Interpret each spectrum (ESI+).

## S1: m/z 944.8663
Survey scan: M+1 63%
67.0550 35 [C5H7+]
69.0707 27 [C5H9+]
71.0862 26 [C5H11+]
81.0705 59 [C6H9+]
83.0861 42 [C6H11+]
85.1019 23 [C6H13+]
95.0861 71 [C7H11+]
97.1016 32 [C7H13+]
107.0862 12 [C8H11+]
109.1015 43 [C8H13+]
111.1174 14 [C8H15+]
121.1017 24 [C9H13+]
123.1171 27 [C9H15+]
135.1174 17 [C10H15+]
215.1140 79
265.2530 12 [C18H33O+]
561.4880 18 [C36H65O4+]
575.5027 22 [C37H67O4+]
589.5164 25
601.5242 40 [C39H69O4+]
603.5344 11 [C39H71O4+]
617.5524 14 [C40H73O4+]
645.5837 83 [C42H77O4+]
647.5992 100 [C42H79O4+]
657.5842 17 [C43H77O4+]
659.5983 17 [C43H79O4+]
671.5960 23
685.6154 11 [C45H81O4+]
ID: Level 3: TG 57:3 | C60H110O6 | [M+NH4]+. Elutes at 949 s.

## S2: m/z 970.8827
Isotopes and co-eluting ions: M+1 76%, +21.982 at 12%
69.0707 53 [C5H9+]
71.0862 36 [C5H11+]
79.0549 15 [C6H7+]
81.0705 91 [C6H9+]
83.0863 52 [C6H11+]
85.1017 23 [C6H13+]
93.0705 23 [C7H9+]
95.0862 96 [C7H11+]
97.1017 53 [C7H13+]
107.0861 20 [C8H11+]
109.1016 66 [C8H13+]
111.1173 25 [C8H15+]
121.1020 27 [C9H13+]
123.1172 36 [C9H15+]
135.1170 32 [C10H15+]
137.1327 13 [C10H17+]
149.1329 22 [C11H17+]
263.2384 12 [C18H31O+]
587.5031 28 [C38H67O4+]
601.5225 52 [C39H69O4+]
615.5367 20 [C40H71O4+]
657.5789 15
671.6006 59 [C44H79O4+]
673.6147 100 [C44H81O4+]
675.6284 18 [C44H83O4+]
683.5931 18
685.6106 17
703.7745 12 [C49H99O+]
ID: Level 3: TG 59:4 | C62H112O6 | [M+NH4]+. Elutes at 950 s.

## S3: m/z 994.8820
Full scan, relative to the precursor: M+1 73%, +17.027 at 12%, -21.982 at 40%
69.0706 40 [C5H9+]
71.0863 45 [C5H11+]
79.0548 25 [C6H7+]
81.0705 74 [C6H9+]
83.0862 52 [C6H11+]
85.1018 44 [C6H13+]
91.0547 24 [C7H7+]
93.0704 25 [C7H9+]
95.0861 87 [C7H11+]
97.1019 50 [C7H13+]
105.0706 29 [C8H9+]
107.0858 24 [C8H11+]
109.1017 53 [C8H13+]
111.1174 29 [C8H15+]
117.0703 14 [C9H9+]
119.0858 22 [C9H11+]
121.1014 29 [C9H13+]
123.1174 30 [C9H15+]
131.0855 22 [C10H11+]
133.1012 16 [C10H13+]
135.1168 22 [C10H15+]
159.1162 14
301.6840 17
647.5999 100 [C42H79O4+]
649.6152 42 [C42H81O4+]
651.5307 20
675.6236 25
695.5959 20
ID: Likely formula C64H112O6 ([M+NH4]+, ion C64H116NO6+). Likely class: Glycerolipids. Elutes at 953 s.

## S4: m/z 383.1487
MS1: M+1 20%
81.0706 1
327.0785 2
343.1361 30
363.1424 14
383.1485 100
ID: Unknown. Elutes at 954 s.

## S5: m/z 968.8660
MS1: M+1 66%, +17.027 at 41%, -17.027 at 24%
67.0550 32 [C5H7+]
69.0706 29 [C5H9+]
71.0864 68 [C5H11+]
81.0706 50 [C6H9+]
83.0861 31 [C6H11+]
85.1017 42 [C6H13+]
91.0549 17 [C7H7+]
93.0706 16 [C7H9+]
95.0861 73 [C7H11+]
97.1020 32 [C7H13+]
105.0704 27 [C8H9+]
109.1015 40 [C8H13+]
111.1174 17 [C8H15+]
117.0705 16 [C9H9+]
119.0859 19 [C9H11+]
123.1172 27 [C9H15+]
131.0859 28 [C10H11+]
145.1015 19 [C11H13+]
201.1646 19 [C15H21+]
216.9168 30
384.3268 32 [C26H42NO+]
385.3286 23
386.3424 19 [C26H44NO+]
401.3529 28
621.5816 100 [C40H77O4+]
625.5178 25
649.6163 47 [C42H81O4+]
695.5964 20
ID: The ion is C62H114NO6+. Likely class: Glycerolipids. Elutes at 955 s.

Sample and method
Species: Danio rerio
Mass spectrometer: Thermo Q Exactive HF-X Orbitrap
Study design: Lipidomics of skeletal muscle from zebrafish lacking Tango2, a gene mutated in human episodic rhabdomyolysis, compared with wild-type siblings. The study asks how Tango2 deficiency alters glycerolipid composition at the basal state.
Preparation in this study: Whole zebrafish (4 weeks) homogenized in MTBE/methanol/water; upper phase dried, reconstituted in IPA. Reversed-phase C18 UPLC, Q Exactive, positive/negative switching, data-dependent MS/MS; LipidSearch.
Time: 4 weeks
Material: muscle
Method: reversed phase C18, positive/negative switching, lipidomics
Genotype: tango2 mutant
Title: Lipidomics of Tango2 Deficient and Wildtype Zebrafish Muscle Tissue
